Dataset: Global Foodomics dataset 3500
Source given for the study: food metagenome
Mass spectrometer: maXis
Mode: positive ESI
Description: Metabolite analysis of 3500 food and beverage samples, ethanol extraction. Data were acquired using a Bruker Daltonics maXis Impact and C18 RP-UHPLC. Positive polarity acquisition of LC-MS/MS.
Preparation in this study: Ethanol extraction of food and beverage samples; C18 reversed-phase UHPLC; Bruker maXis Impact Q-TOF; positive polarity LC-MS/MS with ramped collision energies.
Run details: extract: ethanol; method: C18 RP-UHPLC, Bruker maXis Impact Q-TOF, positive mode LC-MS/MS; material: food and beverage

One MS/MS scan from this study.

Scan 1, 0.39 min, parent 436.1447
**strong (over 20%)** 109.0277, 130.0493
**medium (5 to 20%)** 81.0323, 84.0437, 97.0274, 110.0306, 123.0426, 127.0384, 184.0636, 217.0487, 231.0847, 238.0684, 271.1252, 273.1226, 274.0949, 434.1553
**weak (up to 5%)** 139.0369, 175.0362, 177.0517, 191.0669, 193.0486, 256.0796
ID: Composition C17H26NO12+; not identified further. Class: Carboxylic acids and derivatives.
Fragment ions: 256.0796 = C11H14NO6+ | 231.0847 = C10H15O6+ | 217.0487 = C12H9O4+ | 193.0486 = C10H9O4+ | 127.0384 = C6H7O3+ | 109.0277 = C6H5O2+ | 97.0274 = C5H5O2+ | 81.0323 = C5H5O+
